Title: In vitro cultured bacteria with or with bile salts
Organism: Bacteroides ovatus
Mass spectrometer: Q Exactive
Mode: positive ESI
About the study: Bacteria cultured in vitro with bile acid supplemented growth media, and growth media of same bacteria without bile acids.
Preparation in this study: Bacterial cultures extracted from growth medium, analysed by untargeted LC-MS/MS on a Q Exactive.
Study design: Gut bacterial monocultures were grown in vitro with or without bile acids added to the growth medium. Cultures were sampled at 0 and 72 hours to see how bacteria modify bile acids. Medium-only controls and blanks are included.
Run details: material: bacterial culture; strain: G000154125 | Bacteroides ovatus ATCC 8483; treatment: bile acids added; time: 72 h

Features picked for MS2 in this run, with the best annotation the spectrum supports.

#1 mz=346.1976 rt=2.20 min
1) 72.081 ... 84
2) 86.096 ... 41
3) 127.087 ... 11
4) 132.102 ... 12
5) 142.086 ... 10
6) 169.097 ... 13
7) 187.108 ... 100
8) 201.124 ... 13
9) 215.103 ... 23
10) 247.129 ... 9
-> Likely formula C15H27N3O6 ([M+H]+, ion C15H28N3O6+). Class: Polypeptides.
Ranked candidates for C15H27N3O6 [M+H]+: Val-Asp-Ile, CCC(C)C(NC(=O)C(CC(=O)O)NC(=O)C(N)C(C)C)C(=O)O 0.09 | Val-Asp-Leu, CC(C)CC(NC(=O)C(CC(=O)O)NC(=O)C(N)C(C)C)C(=O)O 0.07 | not listed 0.84
Assigned peaks: 247.129 = C10H19N2O5+ (loss of C5H9NO) | 215.103 = C9H15N2O4+ | 201.124 = C9H17N2O3+ | 187.108 = C8H15N2O3+ | 169.097 = C8H13N2O2+ | 142.086 = C7H12NO2+ | 132.102 = C6H14NO2+ | 127.087 = C6H11N2O+ | 86.096 = C5H12N+ | 72.081 = C4H10N+

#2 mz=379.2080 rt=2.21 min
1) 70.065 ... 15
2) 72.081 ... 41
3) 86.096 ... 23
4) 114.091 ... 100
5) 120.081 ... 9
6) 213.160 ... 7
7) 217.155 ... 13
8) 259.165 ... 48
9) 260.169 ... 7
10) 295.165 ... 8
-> Likely formula C16H30N2O8 ([M+H]+, ion C16H31N2O8+). Class: Carboxylic acids and derivatives.
Assigned peaks: 295.165 = C15H23N2O4+ (loss of CH8O4) | 259.165 = C12H23N2O4+ | 217.155 = C10H21N2O3+ | 213.160 = C11H21N2O2+ | 120.081 = C8H10N+ | 114.091 = C6H12NO+ | 86.096 = C5H12N+ | 72.081 = C4H10N+ | 70.065 = C4H8N+

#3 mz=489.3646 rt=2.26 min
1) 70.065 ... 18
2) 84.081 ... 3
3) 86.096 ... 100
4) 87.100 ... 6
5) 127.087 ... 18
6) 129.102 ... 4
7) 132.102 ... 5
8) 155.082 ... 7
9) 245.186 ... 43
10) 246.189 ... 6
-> Ion formula C24H49N4O6+; adduct and structure open. Class: Carboxylic acids and derivatives.
Ranked candidates for C12H24N2O3 [2M+H]+: H-Leu-Ile-OH, CCC(C)C(NC(=O)C(N)CC(C)C)C(=O)O 0.27 | Leucylleucine, CC(C)CC(N)C(=O)NC(CC(C)C)C(=O)O 0.13 | Isoleucylisoleucine, CCC(C)C(N)C(=O)NC(C(=O)O)C(C)CC 0.11 | H-Ile-Leu-OH, CCC(C)C(N)C(=O)NC(CC(C)C)C(=O)O 0.09 | not listed 0.40
Assigned peaks: 245.186 = C12H25N2O3+ | 155.082 = C7H11N2O2+ | 132.102 = C6H14NO2+ | 129.102 = C6H13N2O+ | 127.087 = C6H11N2O+ | 86.096 = C5H12N+ | 70.065 = C4H8N+

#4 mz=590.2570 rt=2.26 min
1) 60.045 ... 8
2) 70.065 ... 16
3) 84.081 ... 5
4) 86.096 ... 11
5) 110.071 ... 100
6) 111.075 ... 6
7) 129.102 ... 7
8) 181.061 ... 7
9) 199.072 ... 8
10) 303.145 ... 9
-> Ion formula C26H36N7O9+; adduct and structure open. Class: Polypeptides.
Assigned peaks: 199.072 = C8H11N2O4+ | 181.061 = C8H9N2O3+ | 129.102 = C6H13N2O+ | 110.071 = C5H8N3+ | 86.096 = C5H12N+ | 84.081 = C5H10N+ | 70.065 = C4H8N+ | 60.045 = C2H6NO+

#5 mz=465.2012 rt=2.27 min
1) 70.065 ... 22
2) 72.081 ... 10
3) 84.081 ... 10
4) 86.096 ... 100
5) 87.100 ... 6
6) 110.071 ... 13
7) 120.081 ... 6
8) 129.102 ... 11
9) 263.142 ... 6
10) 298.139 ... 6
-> Likely formula C18H32N4O8S ([M+H]+, ion C18H33N4O8S+). Class: Polypeptides.
Assigned peaks: 298.139 = C13H20N3O5+ | 263.142 = C11H23N2O3S+ | 129.102 = C6H13N2O+ | 120.081 = C8H10N+ | 110.071 = C5H8N3+ | 86.096 = C5H12N+ | 84.081 = C5H10N+ | 72.081 = C4H10N+ | 70.065 = C4H8N+

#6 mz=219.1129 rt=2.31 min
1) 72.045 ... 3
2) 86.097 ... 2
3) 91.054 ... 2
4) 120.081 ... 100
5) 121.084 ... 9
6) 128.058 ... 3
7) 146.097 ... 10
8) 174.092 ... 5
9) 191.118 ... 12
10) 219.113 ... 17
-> Ion formula C12H15N2O2+; adduct and structure open. Class: Carboxylic acids and derivatives.
Ranked candidates for C12H14N2O2 [M+H]+: Cyclo(L-Phe-Ala), CC1NC(=O)C(Cc2ccccc2)NC1=O 0.46 | not listed 0.54
Assigned peaks: 219.113 = C12H15N2O2+ (precursor) | 191.118 = C11H15N2O+ (loss of CO) | 174.092 = C11H12NO+ (loss of CH3NO) | 146.097 = C10H12N+ (loss of C2H3NO2) | 120.081 = C8H10N+ (loss of C4H5NO2)

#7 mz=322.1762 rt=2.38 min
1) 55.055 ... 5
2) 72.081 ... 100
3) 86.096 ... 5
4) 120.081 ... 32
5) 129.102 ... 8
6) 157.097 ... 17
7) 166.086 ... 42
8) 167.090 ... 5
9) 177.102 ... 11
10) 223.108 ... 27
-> Ion formula C16H24N3O4+; adduct and structure open. Class: Polypeptides.
Assigned peaks: 223.108 = C11H15N2O3+ (loss of C5H9NO) | 177.102 = C10H13N2O+ | 166.086 = C9H12NO2+ | 157.097 = C7H13N2O2+ | 129.102 = C6H13N2O+ | 120.081 = C8H10N+ | 86.096 = C5H12N+ | 72.081 = C4H10N+ | 55.055 = C4H7+

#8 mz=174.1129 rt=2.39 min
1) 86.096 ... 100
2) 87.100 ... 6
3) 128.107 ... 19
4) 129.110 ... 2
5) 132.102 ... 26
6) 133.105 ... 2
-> C8H15NO3, seen as [M+H]+. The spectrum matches N-acetyl-l-leucine, CC(=O)NC(CC(C)C)C(=O)O (MSI level 2). No standard was run, so an isomer is possible. Class: Carboxylic acids and derivatives.
Assigned peaks: 132.102 = C6H14NO2+ (loss of C2H2O) | 128.107 = C7H14NO+ (loss of CH2O2) | 86.096 = C5H12N+ (loss of C3H4O3)

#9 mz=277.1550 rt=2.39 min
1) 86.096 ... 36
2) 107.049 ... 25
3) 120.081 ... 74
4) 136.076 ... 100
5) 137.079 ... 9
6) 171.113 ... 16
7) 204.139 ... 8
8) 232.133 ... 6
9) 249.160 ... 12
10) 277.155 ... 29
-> C15H20N2O3, [M+H]+: Cyclo(Tyr-Leu) or an isomer (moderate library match). N1C(=O)C(Cc2ccc(O)cc2)NC(=O)C1CC(C)C. (Organic acids and derivatives > Carboxylic acids and derivatives).
Assigned peaks: 277.155 = C15H21N2O3+ (precursor) | 249.160 = C14H21N2O2+ (loss of CO) | 232.133 = C14H18NO2+ (loss of CH3NO) | 204.139 = C13H18NO+ (loss of C2H3NO2) | 171.113 = C8H15N2O2+ | 136.076 = C8H10NO+ | 107.049 = C7H7O+ | 86.096 = C5H12N+

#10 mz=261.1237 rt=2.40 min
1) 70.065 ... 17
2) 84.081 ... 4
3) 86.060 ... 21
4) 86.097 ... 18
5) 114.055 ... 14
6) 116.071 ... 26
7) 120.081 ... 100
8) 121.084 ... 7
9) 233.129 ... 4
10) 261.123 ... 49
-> Level 3: related to the [M+H-H2O]+ ion of Prolylyphenylalanine, O=C(O)C(Cc1ccccc1)N=C(O)C1CCCN1, with +O (+15.9949 Da). That gives C14H17N2O3+. The scaffold is a hypothesis.
Assigned peaks: 261.123 = C14H17N2O3+ (precursor) | 233.129 = C13H17N2O2+ (loss of CO) | 120.081 = C8H10N+ | 114.055 = C5H8NO2+ | 86.097 = C5H12N+ | 86.060 = C4H8NO+ | 70.065 = C4H8N+

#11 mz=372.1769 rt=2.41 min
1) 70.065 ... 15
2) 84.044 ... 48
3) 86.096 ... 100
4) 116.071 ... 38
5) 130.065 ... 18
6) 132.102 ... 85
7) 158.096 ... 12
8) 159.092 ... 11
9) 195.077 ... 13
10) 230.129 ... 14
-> Ion formula C16H26N3O7+; adduct and structure open. Class: Carboxylic acids and derivatives.
Ranked candidates for C16H27N3O8 [M+H-H2O]+: Glu-Glu-Leu, CC(C)CC(NC(=O)C(CCC(=O)O)NC(=O)C(N)CCC(=O)O)C(=O)O 0.10 | Glu-Glu-Ile, CCC(C)C(NC(=O)C(CCC(=O)O)NC(=O)C(N)CCC(=O)O)C(=O)O 0.04 | not listed 0.86
Assigned peaks: 230.129 = C13H16N3O+ | 195.077 = C9H11N2O3+ | 159.092 = C10H11N2+ | 158.096 = C11H12N+ | 132.102 = C6H14NO2+ | 130.065 = C9H8N+ | 116.071 = C5H10NO2+ | 86.096 = C5H12N+ | 84.044 = C4H6NO+ | 70.065 = C4H8N+

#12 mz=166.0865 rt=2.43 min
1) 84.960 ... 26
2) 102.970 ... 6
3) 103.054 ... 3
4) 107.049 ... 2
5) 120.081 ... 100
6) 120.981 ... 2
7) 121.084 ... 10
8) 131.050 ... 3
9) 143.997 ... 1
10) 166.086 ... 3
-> Ion formula C9H12NO2+; adduct and structure open. Possibly formed in the source.
Assigned peaks: 166.086 = C9H12NO2+ (precursor) | 120.081 = C8H10N+ (loss of CH2O2)

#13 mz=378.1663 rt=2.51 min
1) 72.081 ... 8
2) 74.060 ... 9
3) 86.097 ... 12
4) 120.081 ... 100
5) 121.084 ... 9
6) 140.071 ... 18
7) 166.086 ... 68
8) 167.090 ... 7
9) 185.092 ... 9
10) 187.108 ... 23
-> Level 3: related to the [M+H]+ ion of Glu-Val-Phe, CC(C)C(NC(=O)C(N)CCC(=O)O)C(=O)NC(Cc1ccccc1)C(=O)O, with -CH4 (-16.0313 Da). Formula C18H23N3O6, [M+H]+. The formula is firmer than the structure.
Assigned peaks: 185.092 = C8H13N2O3+ | 166.086 = C9H12NO2+ | 140.071 = C7H10NO2+ | 120.081 = C8H10N+ | 86.097 = C5H12N+ | 74.060 = C3H8NO+ | 72.081 = C4H10N+

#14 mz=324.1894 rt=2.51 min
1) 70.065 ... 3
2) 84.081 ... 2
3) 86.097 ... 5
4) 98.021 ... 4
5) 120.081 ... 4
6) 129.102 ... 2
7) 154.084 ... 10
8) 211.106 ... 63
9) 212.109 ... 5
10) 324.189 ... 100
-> Likely formula C14H27N3O4 ([M+Na]+, ion C14H27N3NaO4+).
Assigned peaks: 324.189 = C14H27N3NaO4+ (precursor) | 211.106 = C8H16N2NaO3+ | 154.084 = C6H13NNaO2+ | 120.081 = C8H10N+ | 98.021 = C2H5NNaO2+ | 86.097 = C5H12N+ | 70.065 = C4H8N+

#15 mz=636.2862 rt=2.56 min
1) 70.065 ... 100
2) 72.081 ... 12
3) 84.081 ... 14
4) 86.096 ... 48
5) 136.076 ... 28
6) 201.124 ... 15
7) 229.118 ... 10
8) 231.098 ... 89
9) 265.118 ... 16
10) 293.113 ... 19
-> Likely formula C29H41N5O11 ([M+H]+, ion C29H42N5O11+). Class: Polypeptides.
Assigned peaks: 293.113 = C14H17N2O5+ | 265.118 = C13H17N2O4+ | 231.098 = C9H15N2O5+ | 229.118 = C10H17N2O4+ | 201.124 = C9H17N2O3+ | 136.076 = C8H10NO+ | 86.096 = C5H12N+ | 84.081 = C5H10N+ | 72.081 = C4H10N+ | 70.065 = C4H8N+

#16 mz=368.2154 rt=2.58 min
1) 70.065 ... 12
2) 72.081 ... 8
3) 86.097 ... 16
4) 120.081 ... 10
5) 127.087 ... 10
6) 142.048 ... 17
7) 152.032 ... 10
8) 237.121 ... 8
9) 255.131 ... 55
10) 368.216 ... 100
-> Likely formula C16H31N3O5 ([M+Na]+, ion C16H31N3NaO5+).
Assigned peaks: 368.216 = C16H31N3NaO5+ (precursor) | 255.131 = C10H20N2NaO4+ | 237.121 = C10H18N2NaO3+ | 152.032 = C5H7NNaO3+ | 142.048 = C4H9NNaO3+ | 127.087 = C6H11N2O+ | 120.081 = C8H10N+ | 86.097 = C5H12N+ | 72.081 = C4H10N+ | 70.065 = C4H8N+

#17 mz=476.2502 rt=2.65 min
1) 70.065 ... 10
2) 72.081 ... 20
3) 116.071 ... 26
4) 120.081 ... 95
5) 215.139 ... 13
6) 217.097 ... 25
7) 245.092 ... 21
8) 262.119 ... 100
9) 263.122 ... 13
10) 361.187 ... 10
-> Likely formula C23H33N5O6 ([M+H]+, ion C23H34N5O6+). Class: Carboxylic acids and derivatives.
Ranked candidates for C23H33N5O6 [M+H]+: CC(C)C(NC(=O)C(CC(N)=O)NC(=O)C(N)Cc1ccccc1)C(=O)N1CCCC1C(=O)O (in silico) 0.21 | not listed 0.79
Assigned peaks: 361.187 = C18H25N4O4+ | 262.119 = C13H16N3O3+ | 245.092 = C13H13N2O3+ | 217.097 = C12H13N2O2+ | 215.139 = C10H19N2O3+ | 120.081 = C8H10N+ | 116.071 = C5H10NO2+ | 72.081 = C4H10N+ | 70.065 = C4H8N+

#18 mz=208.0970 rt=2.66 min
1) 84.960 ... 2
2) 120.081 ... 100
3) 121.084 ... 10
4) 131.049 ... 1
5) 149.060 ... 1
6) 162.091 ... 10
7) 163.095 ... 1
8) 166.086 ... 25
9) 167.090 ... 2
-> [M+H]+ of N-acetylphenylalanine (C11H13NO3); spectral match. CC(=O)NC(Cc1ccccc1)C(=O)O. Class: Organic acids and derivatives / Carboxylic acids and derivatives.
Assigned peaks: 166.086 = C9H12NO2+ (loss of C2H2O) | 162.091 = C10H12NO+ (loss of CH2O2) | 149.060 = C9H9O2+ (piece *C(Cc1ccccc1)C(=O)O) | 131.049 = C9H7O+ (loss of C2H7NO2) | 120.081 = C8H10N+ phenylalanine immonium

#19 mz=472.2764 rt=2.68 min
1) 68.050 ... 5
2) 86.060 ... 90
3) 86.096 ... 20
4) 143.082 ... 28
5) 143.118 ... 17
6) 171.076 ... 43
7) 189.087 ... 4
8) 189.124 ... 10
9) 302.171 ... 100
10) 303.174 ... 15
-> Likely formula C21H37N5O7 ([M+H]+, ion C21H38N5O7+). Class: Carboxylic acids and derivatives.
Assigned peaks: 302.171 = C13H24N3O5+ | 189.124 = C8H17N2O3+ | 171.076 = C7H11N2O3+ | 143.118 = C7H15N2O+ | 143.082 = C6H11N2O2+ | 86.096 = C5H12N+ | 86.060 = C4H8NO+ | 68.050 = C4H6N+

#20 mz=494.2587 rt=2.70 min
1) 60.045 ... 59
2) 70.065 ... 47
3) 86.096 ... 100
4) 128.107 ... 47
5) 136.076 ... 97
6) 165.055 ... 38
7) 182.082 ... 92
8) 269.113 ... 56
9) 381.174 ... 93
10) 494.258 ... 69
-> Likely formula C21H37N5O7 ([M+Na]+, ion C21H37N5NaO7+). Class: Carboxylic acids and derivatives. Another ion of the same compound would help confirm this.
Assigned peaks: 494.258 = C21H37N5NaO7+ (precursor) | 381.174 = C15H26N4NaO6+ | 269.113 = C12H17N2O5+ | 182.082 = C9H12NO3+ | 165.055 = C9H9O3+ | 136.076 = C8H10NO+ | 128.107 = C7H14NO+ | 86.096 = C5H12N+ | 70.065 = C4H8N+ | 60.045 = C2H6NO+

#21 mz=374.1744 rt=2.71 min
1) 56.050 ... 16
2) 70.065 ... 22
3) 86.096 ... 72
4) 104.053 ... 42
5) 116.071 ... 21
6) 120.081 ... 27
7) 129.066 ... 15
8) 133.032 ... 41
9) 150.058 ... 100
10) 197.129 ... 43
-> Ion formula C16H28N3O5S+; adduct and structure open.
Assigned peaks: 197.129 = C10H17N2O2+ | 150.058 = C5H12NO2S+ | 133.032 = C5H9O2S+ | 129.066 = C5H9N2O2+ | 120.081 = C8H10N+ | 116.071 = C5H10NO2+ | 104.053 = C4H10NS+ | 86.096 = C5H12N+ | 70.065 = C4H8N+ | 56.050 = C3H6N+

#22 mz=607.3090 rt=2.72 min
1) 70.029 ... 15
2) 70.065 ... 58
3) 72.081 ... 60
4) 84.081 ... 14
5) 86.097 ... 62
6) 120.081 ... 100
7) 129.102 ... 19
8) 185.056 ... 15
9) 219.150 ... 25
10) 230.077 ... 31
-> Likely formula C28H42N6O9 ([M+H]+, ion C28H43N6O9+).
Ranked candidates for C28H42N6O9 [M+H]+: CCC(C)C(NC(=O)C(CC(=O)O)NC(=O)C(CC(N)=O)NC(=O)C(NC(=O)C(N)Cc1ccccc1)C(C)C)C(=O)O (in silico) 0.07 | CC(C)CC(NC(=O)C(CC(=O)O)NC(=O)C(CC(N)=O)NC(=O)C(NC(=O)C(N)Cc1ccccc1)C(C)C)C(=O)O (in silico) 0.04 | not listed 0.89
Assigned peaks: 230.077 = C8H12N3O5+ | 219.150 = C13H19N2O+ | 129.102 = C6H13N2O+ | 120.081 = C8H10N+ | 86.097 = C5H12N+ | 84.081 = C5H10N+ | 72.081 = C4H10N+ | 70.065 = C4H8N+ | 70.029 = C3H4NO+

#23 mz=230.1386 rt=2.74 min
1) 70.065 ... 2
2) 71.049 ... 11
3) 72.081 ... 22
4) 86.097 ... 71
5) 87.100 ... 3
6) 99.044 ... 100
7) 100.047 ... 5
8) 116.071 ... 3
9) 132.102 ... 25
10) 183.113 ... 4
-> Likely formula C11H19NO4 ([M+H]+, ion C11H20NO4+). Class: Carboxylic acids and derivatives.
Ranked candidates for C11H19NO4 [M+H]+: 4-methyl-2-(4-oxopentanoylamino)pentanoic acid, CC(=O)CCC(=O)NC(CC(C)C)C(=O)O 0.24 | 3-methyl-2-(4-oxopentanoylamino)pentanoic acid, CCC(C)C(NC(=O)CCC(C)=O)C(=O)O (in silico) 0.03 | not listed 0.73
Assigned peaks: 132.102 = C6H14NO2+ (loss of C5H6O2) | 99.044 = C5H7O2+ | 86.097 = C5H12N+ | 72.081 = C4H10N+ | 71.049 = C4H7O+

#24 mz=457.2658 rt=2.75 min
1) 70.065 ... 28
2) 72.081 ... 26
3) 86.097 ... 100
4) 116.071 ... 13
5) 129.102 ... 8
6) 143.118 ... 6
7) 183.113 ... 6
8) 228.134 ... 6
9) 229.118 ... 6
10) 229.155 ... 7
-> Ion formula C21H37N4O7+; adduct and structure open.
Assigned peaks: 229.155 = C11H21N2O3+ | 229.118 = C10H17N2O4+ | 228.134 = C10H18N3O3+ | 183.113 = C9H15N2O2+ | 143.118 = C7H15N2O+ | 129.102 = C6H13N2O+ | 116.071 = C5H10NO2+ | 86.097 = C5H12N+ | 72.081 = C4H10N+ | 70.065 = C4H8N+

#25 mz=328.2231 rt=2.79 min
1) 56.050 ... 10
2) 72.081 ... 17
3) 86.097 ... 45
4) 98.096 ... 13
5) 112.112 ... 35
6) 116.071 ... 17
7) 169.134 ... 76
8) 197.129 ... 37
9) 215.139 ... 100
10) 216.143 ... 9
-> Likely formula C16H29N3O4 ([M+H]+, ion C16H30N3O4+). Class: Carboxylic acids and derivatives.
Assigned peaks: 215.139 = C10H19N2O3+ | 197.129 = C10H17N2O2+ | 169.134 = C9H17N2O+ | 116.071 = C5H10NO2+ | 112.112 = C7H14N+ | 98.096 = C6H12N+ | 86.097 = C5H12N+ | 72.081 = C4H10N+ | 56.050 = C3H6N+

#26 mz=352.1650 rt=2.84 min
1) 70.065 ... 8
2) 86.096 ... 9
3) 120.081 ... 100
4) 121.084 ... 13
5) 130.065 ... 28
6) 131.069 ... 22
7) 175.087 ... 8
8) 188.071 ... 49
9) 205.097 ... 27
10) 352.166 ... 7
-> Neutral formula C20H21N3O3 ([M+H]+); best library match H-phe-trp-oh, SMILES NC(Cc1ccccc1)C(=O)NC(Cc1c[nH]c2ccccc12)C(=O)O. Belongs to Organic acids and derivatives / Carboxylic acids and derivatives.
Assigned peaks: 352.166 = C20H22N3O3+ (precursor) | 205.097 = C11H13N2O2+ (piece *NC(Cc1c[nH]c2ccccc12)C(=O)O) | 188.071 = C11H10NO2+ (piece *C(Cc1c[nH]c2ccccc12)C(=O)O) | 175.087 = C10H11N2O+ | 130.065 = C9H8N+ indolylmethyl (quinolinium) | 120.081 = C8H10N+ phenylalanine immonium | 86.096 = C5H12N+ | 70.065 = C4H8N+

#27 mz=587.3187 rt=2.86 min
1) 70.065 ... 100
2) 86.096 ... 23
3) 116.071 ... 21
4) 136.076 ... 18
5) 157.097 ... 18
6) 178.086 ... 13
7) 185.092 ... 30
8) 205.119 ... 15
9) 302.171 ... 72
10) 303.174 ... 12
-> Likely formula C29H42N6O7 ([M+H]+, ion C29H43N6O7+). Class: Polypeptides.
Ranked candidates for C29H42N6O7 [M+H]+: CC(C)C(N)C(=O)NC(Cc1c[nH]c2ccccc12)C(=O)N1CCCC1C(=O)NC(CO)C(=O)NC(C(=O)O)C(C)C (in silico) 0.08 | CC(C)C(NC(=O)C(CO)NC(=O)C1CCCN1C(=O)C(NC(=O)C(N)Cc1c[nH]c2ccccc12)C(C)C)C(=O)O (in silico) 0.03 | not listed 0.89
Assigned peaks: 302.171 = C13H24N3O5+ | 205.119 = C8H17N2O4+ | 185.092 = C8H13N2O3+ | 178.086 = C10H12NO2+ | 157.097 = C7H13N2O2+ | 136.076 = C8H10NO+ | 116.071 = C5H10NO2+ | 86.096 = C5H12N+ | 70.065 = C4H8N+

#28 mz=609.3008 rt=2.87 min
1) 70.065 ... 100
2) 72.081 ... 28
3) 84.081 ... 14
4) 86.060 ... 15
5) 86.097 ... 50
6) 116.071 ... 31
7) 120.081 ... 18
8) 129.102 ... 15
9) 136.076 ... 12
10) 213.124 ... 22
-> Likely formula C29H42N6O7 ([M+Na]+, ion C29H42N6NaO7+). Class: Polypeptides. Another ion of the same compound would help confirm this.
Assigned peaks: 213.124 = C10H17N2O3+ | 136.076 = C8H10NO+ | 129.102 = C6H13N2O+ | 120.081 = C8H10N+ | 116.071 = C5H10NO2+ | 86.097 = C5H12N+ | 86.060 = C4H8NO+ | 84.081 = C5H10N+ | 72.081 = C4H10N+ | 70.065 = C4H8N+

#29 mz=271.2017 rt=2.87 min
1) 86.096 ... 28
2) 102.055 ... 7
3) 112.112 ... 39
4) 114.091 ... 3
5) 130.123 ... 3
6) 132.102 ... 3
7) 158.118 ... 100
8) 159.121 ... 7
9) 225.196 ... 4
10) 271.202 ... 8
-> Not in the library, but it fragments like H-Ile-Pro-OH (CCC(C)C(N)C(=O)N1CCCC1C(=O)O) offset by +42.0470 = +C3H6. That gives C14H26N2O3 ([M+H]+). The scaffold is a hypothesis.
Assigned peaks: 271.202 = C14H27N2O3+ (precursor) | 158.118 = C8H16NO2+ | 112.112 = C7H14N+ | 86.096 = C5H12N+

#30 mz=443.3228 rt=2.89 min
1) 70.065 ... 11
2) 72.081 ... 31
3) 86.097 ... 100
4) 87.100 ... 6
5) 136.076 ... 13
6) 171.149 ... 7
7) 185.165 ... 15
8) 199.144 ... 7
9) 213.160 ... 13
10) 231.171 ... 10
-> Likely formula C22H42N4O5 ([M+H]+, ion C22H43N4O5+). Class: Polypeptides.
Assigned peaks: 231.171 = C11H23N2O3+ | 213.160 = C11H21N2O2+ | 199.144 = C10H19N2O2+ | 185.165 = C10H21N2O+ | 171.149 = C9H19N2O+ | 136.076 = C8H10NO+ | 86.097 = C5H12N+ | 72.081 = C4H10N+ | 70.065 = C4H8N+

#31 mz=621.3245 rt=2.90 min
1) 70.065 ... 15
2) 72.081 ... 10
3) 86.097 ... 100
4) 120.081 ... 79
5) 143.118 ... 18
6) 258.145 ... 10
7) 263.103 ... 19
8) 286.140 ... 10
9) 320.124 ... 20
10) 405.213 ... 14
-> Likely formula C29H44N6O9 ([M+H]+, ion C29H45N6O9+).
Assigned peaks: 320.124 = C15H18N3O5+ | 286.140 = C12H20N3O5+ | 263.103 = C13H15N2O4+ | 258.145 = C11H20N3O4+ | 143.118 = C7H15N2O+ | 120.081 = C8H10N+ | 86.097 = C5H12N+ | 72.081 = C4H10N+ | 70.065 = C4H8N+

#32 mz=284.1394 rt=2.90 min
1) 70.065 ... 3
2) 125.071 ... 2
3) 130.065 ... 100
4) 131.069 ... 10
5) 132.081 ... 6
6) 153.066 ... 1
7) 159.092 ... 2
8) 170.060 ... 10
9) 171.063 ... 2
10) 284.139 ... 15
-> [M+H]+ of cyclo(L-Trp-L-Pro) (C16H17N3O2); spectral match. O=C1NC(Cc2c[nH]c3ccccc23)C(=O)N2CCCC12. Belongs to Organic acids and derivatives / Carboxylic acids and derivatives.
Assigned peaks: 284.139 = C16H18N3O2+ (precursor) | 170.060 = C11H8NO+ | 159.092 = C10H11N2+ tryptophan immonium | 153.066 = C7H9N2O2+ (piece *C1NC(=O)C2CCCN2C1=O) | 132.081 = C9H10N+ (piece *Cc1c[nH]c2ccccc12) | 130.065 = C9H8N+ indolylmethyl (quinolinium) | 125.071 = C6H9N2O+

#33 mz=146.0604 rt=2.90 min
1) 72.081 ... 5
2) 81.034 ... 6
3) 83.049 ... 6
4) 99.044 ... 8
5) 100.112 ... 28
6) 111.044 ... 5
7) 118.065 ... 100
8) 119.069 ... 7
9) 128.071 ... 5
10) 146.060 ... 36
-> Ion formula C9H8NO+; adduct and structure open. Class: Indoles and derivatives.
Assigned peaks: 146.060 = C9H8NO+ (precursor) | 118.065 = C8H8N+ (loss of CO) | 81.034 = C5H5O+ (loss of C4H3N)

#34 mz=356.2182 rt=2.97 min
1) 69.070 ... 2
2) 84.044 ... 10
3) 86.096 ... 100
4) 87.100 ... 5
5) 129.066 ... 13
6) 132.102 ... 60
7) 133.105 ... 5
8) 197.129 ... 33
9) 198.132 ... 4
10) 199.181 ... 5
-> Ion formula C17H30N3O5+; adduct and structure open.
Assigned peaks: 199.181 = C11H23N2O+ | 197.129 = C10H17N2O2+ | 132.102 = C6H14NO2+ | 129.066 = C5H9N2O2+ | 86.096 = C5H12N+ | 84.044 = C4H6NO+

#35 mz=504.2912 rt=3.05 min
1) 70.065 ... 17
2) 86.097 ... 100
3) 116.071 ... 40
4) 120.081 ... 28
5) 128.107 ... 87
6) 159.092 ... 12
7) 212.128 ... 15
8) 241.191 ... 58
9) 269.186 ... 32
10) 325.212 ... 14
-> Likely formula C23H41N3O9 ([M+H]+, ion C23H42N3O9+). Class: Carboxylic acids and derivatives.
Assigned peaks: 325.212 = C17H29N2O4+ | 269.186 = C14H25N2O3+ | 241.191 = C13H25N2O2+ | 212.128 = C11H18NO3+ | 159.092 = C10H11N2+ | 128.107 = C7H14NO+ | 120.081 = C8H10N+ | 116.071 = C5H10NO2+ | 86.097 = C5H12N+ | 70.065 = C4H8N+

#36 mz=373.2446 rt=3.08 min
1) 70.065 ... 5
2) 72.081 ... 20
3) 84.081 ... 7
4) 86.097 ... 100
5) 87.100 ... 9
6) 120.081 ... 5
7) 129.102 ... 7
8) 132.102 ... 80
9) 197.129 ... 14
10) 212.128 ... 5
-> Likely formula C17H32N4O5 ([M+H]+, ion C17H33N4O5+).
Assigned peaks: 212.128 = C11H18NO3+ | 197.129 = C10H17N2O2+ | 132.102 = C6H14NO2+ | 129.102 = C6H13N2O+ | 120.081 = C8H10N+ | 86.097 = C5H12N+ | 84.081 = C5H10N+ | 72.081 = C4H10N+ | 70.065 = C4H8N+

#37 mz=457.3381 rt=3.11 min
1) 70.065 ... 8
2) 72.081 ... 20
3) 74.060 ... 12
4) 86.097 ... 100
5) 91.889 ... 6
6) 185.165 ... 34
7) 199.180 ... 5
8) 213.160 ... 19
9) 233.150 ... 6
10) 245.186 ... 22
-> Likely formula C23H44N4O5 ([M+H]+, ion C23H45N4O5+).
Assigned peaks: 245.186 = C12H25N2O3+ | 233.150 = C10H21N2O4+ | 213.160 = C11H21N2O2+ | 199.180 = C11H23N2O+ | 185.165 = C10H21N2O+ | 86.097 = C5H12N+ | 74.060 = C3H8NO+ | 72.081 = C4H10N+ | 70.065 = C4H8N+

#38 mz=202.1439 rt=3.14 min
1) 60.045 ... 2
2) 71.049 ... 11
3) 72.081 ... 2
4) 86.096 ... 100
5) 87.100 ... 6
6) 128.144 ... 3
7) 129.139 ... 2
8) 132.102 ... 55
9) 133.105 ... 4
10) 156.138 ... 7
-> Likely formula C10H19NO3 ([M+H]+, ion C10H20NO3+). Class: Carboxylic acids and derivatives.
Assigned peaks: 156.138 = C9H18NO+ (loss of CH2O2) | 132.102 = C6H14NO2+ (loss of C4H6O) | 86.096 = C5H12N+ | 71.049 = C4H7O+
